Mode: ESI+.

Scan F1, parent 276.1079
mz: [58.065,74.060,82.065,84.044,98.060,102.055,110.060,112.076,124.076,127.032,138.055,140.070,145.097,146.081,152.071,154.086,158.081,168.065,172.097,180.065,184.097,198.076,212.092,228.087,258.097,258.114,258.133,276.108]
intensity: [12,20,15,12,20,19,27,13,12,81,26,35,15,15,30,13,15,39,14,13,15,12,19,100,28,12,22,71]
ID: Composition C11H18NO7+; not identified further. It comes off at 1.2 min.
Peak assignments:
  276.108: C11H18NO7+ (precursor)
  258.097: C11H16NO6+
  228.087: C10H14NO5+
  212.092: C10H14NO4+
  198.076: C9H12NO4+
  184.097: C9H14NO3+
  180.065: C9H10NO3+
  172.097: C8H14NO3+
  168.065: C8H10NO3+
  158.081: C7H12NO3+
  154.086: C8H12NO2+
  152.071: C8H10NO2+
  146.081: C6H12NO3+
  140.070: C7H10NO2+
  138.055: C7H8NO2+
  124.076: C7H10NO+
  112.076: C6H10NO+
  110.060: C6H8NO+
  102.055: C4H8NO2+
  98.060: C5H8NO+
  84.044: C4H6NO+
  82.065: C5H8N+
  74.060: C3H8NO+
  58.065: C3H8N+

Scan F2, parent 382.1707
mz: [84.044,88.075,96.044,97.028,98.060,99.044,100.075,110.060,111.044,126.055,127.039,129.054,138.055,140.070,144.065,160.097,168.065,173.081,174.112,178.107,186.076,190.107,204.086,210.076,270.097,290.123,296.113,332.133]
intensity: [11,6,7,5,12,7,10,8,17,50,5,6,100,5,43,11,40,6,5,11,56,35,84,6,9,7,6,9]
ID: C15H28NO10+; most likely C15H27NO10 as [M+H]+. No structure assigned. Likely class: Organooxygen compounds. It comes off at 1.3 min.
Peak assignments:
  332.133: C14H22NO8+
  296.113: C14H18NO6+
  290.123: C12H20NO7+
  270.097: C12H16NO6+
  210.076: C10H12NO4+
  204.086: C8H14NO5+
  190.107: C8H16NO4+
  186.076: C8H12NO4+
  178.107: C7H16NO4+
  174.112: C8H16NO3+
  173.081: C8H13O4+
  168.065: C8H10NO3+
  160.097: C7H14NO3+
  144.065: C6H10NO3+
  140.070: C7H10NO2+
  138.055: C7H8NO2+
  129.054: C6H9O3+
  127.039: C6H7O3+
  126.055: C6H8NO2+
  111.044: C6H7O2+
  110.060: C6H8NO+
  100.075: C5H10NO+
  99.044: C5H7O2+
  98.060: C5H8NO+
  97.028: C5H5O2+
  96.044: C5H6NO+
  88.075: C4H10NO+
  84.044: C4H6NO+

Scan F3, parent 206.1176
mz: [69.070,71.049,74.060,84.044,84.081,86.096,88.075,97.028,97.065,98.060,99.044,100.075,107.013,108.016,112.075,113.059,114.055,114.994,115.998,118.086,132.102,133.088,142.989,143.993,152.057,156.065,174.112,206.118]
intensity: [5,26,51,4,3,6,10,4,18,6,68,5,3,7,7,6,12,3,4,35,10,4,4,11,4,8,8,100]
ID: Composition C12H16NO2+; not identified further. It comes off at 1.2 min.
Peak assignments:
  206.118: C12H16NO2+ (precursor)
  118.086: C5H12NO2+
  114.055: C5H8NO2+
  113.059: C6H9O2+
  112.075: C6H10NO+
  100.075: C5H10NO+
  99.044: C5H7O2+
  98.060: C5H8NO+
  97.065: C6H9O+
  97.028: C5H5O2+
  88.075: C4H10NO+
  86.096: C5H12N+
  84.081: C5H10N+
  84.044: C4H6NO+
  74.060: C3H8NO+
  71.049: C4H7O+
  69.070: C5H9+

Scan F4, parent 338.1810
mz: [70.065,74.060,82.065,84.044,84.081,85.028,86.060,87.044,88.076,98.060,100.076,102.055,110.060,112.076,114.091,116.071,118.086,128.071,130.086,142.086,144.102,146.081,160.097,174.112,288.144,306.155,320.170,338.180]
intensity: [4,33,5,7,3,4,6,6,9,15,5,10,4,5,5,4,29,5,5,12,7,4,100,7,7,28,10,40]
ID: Composition C14H28NO8+; not identified further. Likely class: Organooxygen compounds. It comes off at 1.1 min.
Peak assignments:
  338.180: C14H28NO8+ (precursor)
  320.170: C14H26NO7+
  306.155: C13H24NO7+
  288.144: C13H22NO6+
  174.112: C8H16NO3+
  160.097: C7H14NO3+
  144.102: C7H14NO2+
  142.086: C7H12NO2+
  130.086: C6H12NO2+
  128.071: C6H10NO2+
  118.086: C5H12NO2+
  114.091: C6H12NO+
  112.076: C6H10NO+
  102.055: C4H8NO2+
  100.076: C5H10NO+
  98.060: C5H8NO+
  88.076: C4H10NO+
  87.044: C4H7O2+
  86.060: C4H8NO+
  85.028: C4H5O2+
  84.044: C4H6NO+
  82.065: C5H8N+
  74.060: C3H8NO+

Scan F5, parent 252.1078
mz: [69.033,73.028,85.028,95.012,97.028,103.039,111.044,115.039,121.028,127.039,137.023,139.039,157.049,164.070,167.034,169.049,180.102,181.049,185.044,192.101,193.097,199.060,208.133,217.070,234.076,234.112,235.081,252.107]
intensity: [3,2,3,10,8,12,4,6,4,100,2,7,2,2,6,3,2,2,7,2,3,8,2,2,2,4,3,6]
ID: C9H18NO7+; most likely C9H14O7 as [M+NH4]+. No structure assigned. It comes off at 1.2 min.
Peak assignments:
  252.107: C9H18NO7+ (precursor)
  199.060: C9H11O5+
  185.044: C8H9O5+
  167.034: C8H7O4+
  139.039: C7H7O3+
  127.039: C6H7O3+
  121.028: C7H5O2+
  115.039: C5H7O3+
  111.044: C6H7O2+
  103.039: C4H7O3+
  97.028: C5H5O2+
  95.012: C5H3O2+
Candidates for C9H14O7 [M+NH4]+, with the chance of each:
  COC(=O)C1OCOC2C(CO)OCOC12: 0.10
  none of these: 0.90

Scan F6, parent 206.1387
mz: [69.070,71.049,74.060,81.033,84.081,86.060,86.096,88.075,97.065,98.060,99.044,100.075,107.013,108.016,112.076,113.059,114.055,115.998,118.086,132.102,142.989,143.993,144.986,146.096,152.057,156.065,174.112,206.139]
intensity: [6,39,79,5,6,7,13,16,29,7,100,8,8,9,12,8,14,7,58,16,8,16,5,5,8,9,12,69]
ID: Composition C9H20NO4+; not identified further. It comes off at 1.2 min.
Peak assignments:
  206.139: C9H20NO4+ (precursor)
  174.112: C8H16NO3+
  132.102: C6H14NO2+
  118.086: C5H12NO2+
  113.059: C6H9O2+
  112.076: C6H10NO+
  100.075: C5H10NO+
  99.044: C5H7O2+
  98.060: C5H8NO+
  97.065: C6H9O+
  88.075: C4H10NO+
  86.096: C5H12N+
  86.060: C4H8NO+
  84.081: C5H10N+
  81.033: C5H5O+
  74.060: C3H8NO+
  71.049: C4H7O+
  69.070: C5H9+

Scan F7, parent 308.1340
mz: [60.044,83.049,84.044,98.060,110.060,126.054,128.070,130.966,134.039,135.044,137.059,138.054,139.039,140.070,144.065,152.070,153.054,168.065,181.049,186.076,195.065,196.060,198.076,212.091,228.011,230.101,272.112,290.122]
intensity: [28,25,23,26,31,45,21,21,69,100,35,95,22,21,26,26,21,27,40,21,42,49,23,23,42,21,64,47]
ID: C12H22NO8+; most likely C12H21NO8 as [M+H]+. No structure assigned. It comes off at 0.8 min.
Peak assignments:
  272.112: C12H18NO6+
  230.101: C10H16NO5+
  212.091: C10H14NO4+
  198.076: C9H12NO4+
  196.060: C9H10NO4+
  195.065: C10H11O4+
  186.076: C8H12NO4+
  181.049: C9H9O4+
  168.065: C8H10NO3+
  153.054: C8H9O3+
  152.070: C8H10NO2+
  144.065: C6H10NO3+
  140.070: C7H10NO2+
  139.039: C7H7O3+
  138.054: C7H8NO2+
  137.059: C8H9O2+
  135.044: C8H7O2+
  128.070: C6H10NO2+
  126.054: C6H8NO2+
  110.060: C6H8NO+
  98.060: C5H8NO+
  84.044: C4H6NO+
  83.049: C5H7O+
  60.044: C2H6NO+

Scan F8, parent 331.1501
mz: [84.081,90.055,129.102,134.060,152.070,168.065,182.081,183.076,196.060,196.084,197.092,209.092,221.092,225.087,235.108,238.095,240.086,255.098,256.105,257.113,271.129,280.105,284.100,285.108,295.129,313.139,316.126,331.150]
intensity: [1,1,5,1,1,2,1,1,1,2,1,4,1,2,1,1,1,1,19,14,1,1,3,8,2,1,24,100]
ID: C14H23N2O7+; most likely C14H22N2O7 as [M+H]+. No structure assigned. Likely class: Carboxylic acids and derivatives. It comes off at 1.2 min.
Peak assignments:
  331.150: C14H23N2O7+ (precursor)
  316.126: C13H20N2O7+•
  313.139: C14H21N2O6+
  295.129: C14H19N2O5+
  285.108: C12H17N2O6+
  284.100: C12H16N2O6+•
  257.113: C11H17N2O5+
  256.105: C11H16N2O5+•
  255.098: C11H15N2O5+
  235.108: C12H15N2O3+
  225.087: C10H13N2O4+
  209.092: C10H13N2O3+
  197.092: C9H13N2O3+
  168.065: C8H10NO3+
  152.070: C8H10NO2+
  129.102: C6H13N2O+
  90.055: C3H8NO2+
  84.081: C5H10N+

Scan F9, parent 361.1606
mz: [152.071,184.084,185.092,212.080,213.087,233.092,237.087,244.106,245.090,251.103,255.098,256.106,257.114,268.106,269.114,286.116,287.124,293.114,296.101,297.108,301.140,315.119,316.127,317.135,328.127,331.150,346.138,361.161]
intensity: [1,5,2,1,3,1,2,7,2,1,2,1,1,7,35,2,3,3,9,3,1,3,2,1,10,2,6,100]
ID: C15H25N2O8+; most likely C15H24N2O8 as [M+H]+. No structure assigned. It comes off at 1.1 min.
Peak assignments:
  361.161: C15H25N2O8+ (precursor)
  346.138: C14H22N2O8+•
  331.150: C14H23N2O7+
  328.127: C14H20N2O7+•
  315.119: C13H19N2O7+
  297.108: C13H17N2O6+
  296.101: C13H16N2O6+•
  293.114: C14H17N2O5+
  287.124: C12H19N2O6+
  269.114: C12H17N2O5+
  268.106: C12H16N2O5+•
  255.098: C11H15N2O5+
  244.106: C10H16N2O5+•
  213.087: C9H13N2O4+
  185.092: C8H13N2O3+
  184.084: C8H12N2O3+•

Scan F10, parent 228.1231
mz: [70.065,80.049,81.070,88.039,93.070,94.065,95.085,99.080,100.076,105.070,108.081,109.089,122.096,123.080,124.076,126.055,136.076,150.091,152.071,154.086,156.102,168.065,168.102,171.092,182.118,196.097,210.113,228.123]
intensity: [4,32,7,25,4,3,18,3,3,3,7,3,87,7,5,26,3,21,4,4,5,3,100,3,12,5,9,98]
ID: C11H18NO4+; most likely C11H17NO4 as [M+H]+. No structure assigned. It comes off at 1.1 min.
Peak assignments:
  228.123: C11H18NO4+ (precursor)
  210.113: C11H16NO3+
  196.097: C10H14NO3+
  182.118: C10H16NO2+
  168.102: C9H14NO2+
  156.102: C8H14NO2+
  150.091: C9H12NO+
  126.055: C6H8NO2+
  124.076: C7H10NO+
  123.080: C8H11O+
  122.096: C8H12N+
  108.081: C7H10N+
  95.085: C7H11+
  93.070: C7H9+
  88.039: C3H6NO2+
  81.070: C6H9+
  80.049: C5H6N+

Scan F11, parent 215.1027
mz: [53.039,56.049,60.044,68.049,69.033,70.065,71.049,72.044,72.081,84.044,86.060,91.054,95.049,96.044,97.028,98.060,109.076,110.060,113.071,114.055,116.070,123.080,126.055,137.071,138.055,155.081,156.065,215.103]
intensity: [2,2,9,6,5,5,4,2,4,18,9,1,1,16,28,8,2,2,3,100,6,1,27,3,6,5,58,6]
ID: Composition C9H15N2O4+; not identified further. It comes off at 1.2 min.
Peak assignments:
  215.103: C9H15N2O4+ (precursor)
  156.065: C7H10NO3+
  155.081: C7H11N2O2+
  138.055: C7H8NO2+
  126.055: C6H8NO2+
  116.070: C5H10NO2+
  114.055: C5H8NO2+
  98.060: C5H8NO+
  97.028: C5H5O2+
  96.044: C5H6NO+
  86.060: C4H8NO+
  84.044: C4H6NO+
  72.081: C4H10N+
  70.065: C4H8N+
  69.033: C4H5O+
  68.049: C4H6N+
  60.044: C2H6NO+

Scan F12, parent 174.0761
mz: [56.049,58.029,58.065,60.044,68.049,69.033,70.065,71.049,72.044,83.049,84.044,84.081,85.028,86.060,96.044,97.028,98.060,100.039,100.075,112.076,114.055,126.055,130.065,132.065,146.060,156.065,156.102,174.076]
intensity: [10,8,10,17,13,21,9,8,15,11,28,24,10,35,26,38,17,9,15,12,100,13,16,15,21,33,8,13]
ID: Composition C7H12NO4+; not identified further. It comes off at 1.2 min.
Peak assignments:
  174.076: C7H12NO4+ (precursor)
  156.065: C7H10NO3+
  132.065: C5H10NO3+
  126.055: C6H8NO2+
  114.055: C5H8NO2+
  112.076: C6H10NO+
  100.075: C5H10NO+
  100.039: C4H6NO2+
  98.060: C5H8NO+
  97.028: C5H5O2+
  96.044: C5H6NO+
  86.060: C4H8NO+
  85.028: C4H5O2+
  84.081: C5H10N+
  84.044: C4H6NO+
  83.049: C5H7O+
  72.044: C3H6NO+
  71.049: C4H7O+
  70.065: C4H8N+
  69.033: C4H5O+
  68.049: C4H6N+
  60.044: C2H6NO+
  58.065: C3H8N+
  58.029: C2H4NO+
  56.049: C3H6N+

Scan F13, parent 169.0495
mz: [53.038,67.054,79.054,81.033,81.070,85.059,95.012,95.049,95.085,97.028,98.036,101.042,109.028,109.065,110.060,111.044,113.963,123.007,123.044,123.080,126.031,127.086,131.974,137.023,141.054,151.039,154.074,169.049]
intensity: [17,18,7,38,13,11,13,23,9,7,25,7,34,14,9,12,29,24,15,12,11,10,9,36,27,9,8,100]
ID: C8H9O4+; most likely C8H8O4 as [M+H]+. No structure assigned. It comes off at 0.8 min.
Peak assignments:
  169.049: C8H9O4+ (precursor)
  151.039: C8H7O3+
  141.054: C7H9O3+
  137.023: C7H5O3+
  126.031: C6H6O3+•
  123.044: C7H7O2+
  111.044: C6H7O2+
  109.028: C6H5O2+
  97.028: C5H5O2+
  95.049: C6H7O+
  95.012: C5H3O2+
  81.070: C6H9+
  81.033: C5H5O+
  79.054: C6H7+
  67.054: C5H7+
  53.038: C4H5+

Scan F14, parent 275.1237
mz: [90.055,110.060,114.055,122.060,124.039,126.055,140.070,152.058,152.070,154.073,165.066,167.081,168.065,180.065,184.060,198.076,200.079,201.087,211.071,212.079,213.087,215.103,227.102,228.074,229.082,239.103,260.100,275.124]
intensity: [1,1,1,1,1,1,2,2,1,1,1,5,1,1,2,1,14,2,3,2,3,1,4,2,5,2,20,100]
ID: C11H19N2O6+; most likely C11H18N2O6 as [M+H]+. No structure assigned. It comes off at 1.0 min.
Peak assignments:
  275.124: C11H19N2O6+ (precursor)
  260.100: C10H16N2O6+•
  239.103: C11H15N2O4+
  229.082: C9H13N2O5+
  228.074: C9H12N2O5+•
  227.102: C10H15N2O4+
  215.103: C9H15N2O4+
  213.087: C9H13N2O4+
  211.071: C9H11N2O4+
  201.087: C8H13N2O4+
  200.079: C8H12N2O4+•
  198.076: C9H12NO4+
  184.060: C8H10NO4+
  180.065: C9H10NO3+
  168.065: C8H10NO3+
  167.081: C8H11N2O2+
  165.066: C8H9N2O2+
  152.070: C8H10NO2+
  152.058: C7H8N2O2+•
  140.070: C7H10NO2+
  126.055: C6H8NO2+
  124.039: C6H6NO2+
  122.060: C7H8NO+
  114.055: C5H8NO2+
  110.060: C6H8NO+
  90.055: C3H8NO2+

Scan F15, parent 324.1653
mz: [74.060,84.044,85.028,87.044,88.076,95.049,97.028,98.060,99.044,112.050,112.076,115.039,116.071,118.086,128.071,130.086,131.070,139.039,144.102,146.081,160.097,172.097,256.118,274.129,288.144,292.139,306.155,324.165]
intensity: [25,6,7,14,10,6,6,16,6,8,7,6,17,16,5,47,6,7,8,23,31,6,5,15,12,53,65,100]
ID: C13H26NO8+; most likely C13H25NO8 as [M+H]+. No structure assigned. It comes off at 1.0 min.
Peak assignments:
  324.165: C13H26NO8+ (precursor)
  306.155: C13H24NO7+
  292.139: C12H22NO7+
  288.144: C13H22NO6+
  274.129: C12H20NO6+
  256.118: C12H18NO5+
  172.097: C8H14NO3+
  160.097: C7H14NO3+
  146.081: C6H12NO3+
  144.102: C7H14NO2+
  139.039: C7H7O3+
  131.070: C6H11O3+
  130.086: C6H12NO2+
  128.071: C6H10NO2+
  118.086: C5H12NO2+
  116.071: C5H10NO2+
  115.039: C5H7O3+
  112.076: C6H10NO+
  99.044: C5H7O2+
  98.060: C5H8NO+
  97.028: C5H5O2+
  95.049: C6H7O+
  88.076: C4H10NO+
  87.044: C4H7O2+
  85.028: C4H5O2+
  84.044: C4H6NO+
  74.060: C3H8NO+

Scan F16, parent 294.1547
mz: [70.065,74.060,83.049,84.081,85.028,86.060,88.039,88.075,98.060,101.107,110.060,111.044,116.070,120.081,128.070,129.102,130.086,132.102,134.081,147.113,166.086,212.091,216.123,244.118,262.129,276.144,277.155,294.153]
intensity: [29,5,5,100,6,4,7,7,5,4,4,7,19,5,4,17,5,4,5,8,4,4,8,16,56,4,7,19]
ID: C12H24NO7+; most likely C12H23NO7 as [M+H]+. No structure assigned. Likely class: Organooxygen compounds. It comes off at 1.2 min.
Peak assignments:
  294.153: C12H24NO7+ (precursor)
  276.144: C12H22NO6+
  262.129: C11H20NO6+
  244.118: C11H18NO5+
  216.123: C10H18NO4+
  212.091: C10H14NO4+
  166.086: C9H12NO2+
  134.081: C5H12NO3+
  132.102: C6H14NO2+
  130.086: C6H12NO2+
  128.070: C6H10NO2+
  120.081: C8H10N+
  116.070: C5H10NO2+
  111.044: C6H7O2+
  110.060: C6H8NO+
  98.060: C5H8NO+
  88.075: C4H10NO+
  88.039: C3H6NO2+
  86.060: C4H8NO+
  85.028: C4H5O2+
  84.081: C5H10N+
  83.049: C5H7O+
  74.060: C3H8NO+
  70.065: C4H8N+

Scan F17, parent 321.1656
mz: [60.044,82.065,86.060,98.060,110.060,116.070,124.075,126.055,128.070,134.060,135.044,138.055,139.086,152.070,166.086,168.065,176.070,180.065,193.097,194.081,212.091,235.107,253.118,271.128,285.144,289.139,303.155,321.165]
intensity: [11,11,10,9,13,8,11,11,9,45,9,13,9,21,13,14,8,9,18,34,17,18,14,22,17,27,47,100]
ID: C13H25N2O7+; most likely C13H24N2O7 as [M+H]+. No structure assigned. It comes off at 1.1 min.
Peak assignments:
  321.165: C13H25N2O7+ (precursor)
  303.155: C13H23N2O6+
  289.139: C12H21N2O6+
  285.144: C13H21N2O5+
  271.128: C12H19N2O5+
  253.118: C12H17N2O4+
  235.107: C12H15N2O3+
  212.091: C10H14NO4+
  194.081: C10H12NO3+
  193.097: C10H13N2O2+
  176.070: C10H10NO2+
  168.065: C8H10NO3+
  166.086: C9H12NO2+
  152.070: C8H10NO2+
  139.086: C7H11N2O+
  138.055: C7H8NO2+
  135.044: C8H7O2+
  134.060: C8H8NO+
  128.070: C6H10NO2+
  126.055: C6H8NO2+
  124.075: C7H10NO+
  116.070: C5H10NO2+
  110.060: C6H8NO+
  98.060: C5H8NO+
  86.060: C4H8NO+
  82.065: C5H8N+
  60.044: C2H6NO+

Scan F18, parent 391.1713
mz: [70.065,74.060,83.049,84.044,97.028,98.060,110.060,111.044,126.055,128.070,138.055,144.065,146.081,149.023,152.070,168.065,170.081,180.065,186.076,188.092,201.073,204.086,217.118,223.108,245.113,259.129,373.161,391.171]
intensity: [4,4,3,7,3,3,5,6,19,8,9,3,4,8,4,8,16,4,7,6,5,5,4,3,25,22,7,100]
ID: C16H27N2O9+; most likely C16H26N2O9 as [M+H]+. No structure assigned. It comes off at 1.1 min.
Peak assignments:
  391.171: C16H27N2O9+ (precursor)
  373.161: C16H25N2O8+
  259.129: C11H19N2O5+
  245.113: C10H17N2O5+
  223.108: C11H15N2O3+
  217.118: C9H17N2O4+
  204.086: C8H14NO5+
  188.092: C8H14NO4+
  186.076: C8H12NO4+
  180.065: C9H10NO3+
  170.081: C8H12NO3+
  168.065: C8H10NO3+
  152.070: C8H10NO2+
  149.023: C8H5O3+
  146.081: C6H12NO3+
  144.065: C6H10NO3+
  138.055: C7H8NO2+
  128.070: C6H10NO2+
  126.055: C6H8NO2+
  111.044: C6H7O2+
  110.060: C6H8NO+
  98.060: C5H8NO+
  97.028: C5H5O2+
  84.044: C4H6NO+
  83.049: C5H7O+
  74.060: C3H8NO+
  70.065: C4H8N+

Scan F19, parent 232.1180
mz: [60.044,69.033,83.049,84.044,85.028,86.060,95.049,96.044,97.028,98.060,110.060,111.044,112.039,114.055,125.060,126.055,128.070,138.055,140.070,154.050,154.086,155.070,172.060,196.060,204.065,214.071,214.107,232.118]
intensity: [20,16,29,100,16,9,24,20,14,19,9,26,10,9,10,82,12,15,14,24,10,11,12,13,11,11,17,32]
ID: Composition C10H18NO5+; not identified further. It comes off at 0.8 min.
Peak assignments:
  232.118: C10H18NO5+ (precursor)
  214.107: C10H16NO4+
  172.060: C7H10NO4+
  155.070: C8H11O3+
  154.086: C8H12NO2+
  154.050: C7H8NO3+
  140.070: C7H10NO2+
  138.055: C7H8NO2+
  128.070: C6H10NO2+
  126.055: C6H8NO2+
  125.060: C7H9O2+
  114.055: C5H8NO2+
  112.039: C5H6NO2+
  111.044: C6H7O2+
  110.060: C6H8NO+
  98.060: C5H8NO+
  97.028: C5H5O2+
  96.044: C5H6NO+
  95.049: C6H7O+
  86.060: C4H8NO+
  85.028: C4H5O2+
  84.044: C4H6NO+
  83.049: C5H7O+
  69.033: C4H5O+
  60.044: C2H6NO+

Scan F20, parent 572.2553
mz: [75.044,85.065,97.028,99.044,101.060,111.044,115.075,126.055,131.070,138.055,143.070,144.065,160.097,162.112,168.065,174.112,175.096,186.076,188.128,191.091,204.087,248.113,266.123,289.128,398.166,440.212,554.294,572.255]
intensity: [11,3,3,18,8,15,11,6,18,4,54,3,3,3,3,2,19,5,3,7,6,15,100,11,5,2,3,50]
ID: Tentative composition C23H42NO15+. It comes off at 1.1 min.
Peak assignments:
  572.255: C23H42NO15+ (precursor)
  398.166: C15H28NO11+
  289.128: C13H21O7+
  266.123: C10H20NO7+
  248.113: C10H18NO6+
  204.087: C8H14NO5+
  191.091: C8H15O5+
  186.076: C8H12NO4+
  175.096: C8H15O4+
  143.070: C7H11O3+
  131.070: C6H11O3+
  126.055: C6H8NO2+
  115.075: C6H11O2+
  111.044: C6H7O2+
  101.060: C5H9O2+
  99.044: C5H7O2+
  75.044: C3H7O2+

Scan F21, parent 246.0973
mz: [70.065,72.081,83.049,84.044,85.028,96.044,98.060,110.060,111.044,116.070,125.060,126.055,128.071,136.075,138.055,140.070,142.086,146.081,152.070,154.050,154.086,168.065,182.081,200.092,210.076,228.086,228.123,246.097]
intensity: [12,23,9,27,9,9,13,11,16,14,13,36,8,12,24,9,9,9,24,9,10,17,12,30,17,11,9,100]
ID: Composition C10H16NO6+; not identified further. It comes off at 1.0 min.
Peak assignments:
  246.097: C10H16NO6+ (precursor)
  228.086: C10H14NO5+
  210.076: C10H12NO4+
  200.092: C9H14NO4+
  182.081: C9H12NO3+
  168.065: C8H10NO3+
  154.086: C8H12NO2+
  154.050: C7H8NO3+
  152.070: C8H10NO2+
  146.081: C6H12NO3+
  142.086: C7H12NO2+
  140.070: C7H10NO2+
  138.055: C7H8NO2+
  136.075: C8H10NO+
  128.071: C6H10NO2+
  126.055: C6H8NO2+
  125.060: C7H9O2+
  116.070: C5H10NO2+
  111.044: C6H7O2+
  110.060: C6H8NO+
  98.060: C5H8NO+
  96.044: C5H6NO+
  85.028: C4H5O2+
  84.044: C4H6NO+
  83.049: C5H7O+
  72.081: C4H10N+
  70.065: C4H8N+

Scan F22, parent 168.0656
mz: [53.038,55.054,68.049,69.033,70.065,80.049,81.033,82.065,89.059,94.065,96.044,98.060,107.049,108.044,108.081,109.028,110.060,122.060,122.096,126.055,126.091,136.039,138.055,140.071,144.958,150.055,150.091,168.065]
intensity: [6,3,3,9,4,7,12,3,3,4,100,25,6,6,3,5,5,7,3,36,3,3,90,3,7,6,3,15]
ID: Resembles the [M+H-2H2O]+ spectrum of N-acetylglucosamine (CC(O)=NC1C(O)OC(CO)C(O)C1O, m/z 186.0761); the precursor differs by -H2O. Ion formula C8H10NO3+. The formula is firmer than the structure. May be an in-source fragment of F21. It comes off at 1.0 min.
Peak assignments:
  168.065: C8H10NO3+ (precursor)
  150.055: C8H8NO2+
  138.055: C7H8NO2+
  126.055: C6H8NO2+
  109.028: C6H5O2+
  108.044: C6H6NO+
  98.060: C5H8NO+
  96.044: C5H6NO+
  81.033: C5H5O+
  80.049: C5H6N+
  70.065: C4H8N+
  69.033: C4H5O+
  68.049: C4H6N+
  53.038: C4H5+

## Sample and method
Acquired on: Orbitrap Fusion Lumos
Sample: method: positive mode, MS2, Orbitrap Fusion Lumos; material: algal extract mixed with marine dissolved organic matter
Study: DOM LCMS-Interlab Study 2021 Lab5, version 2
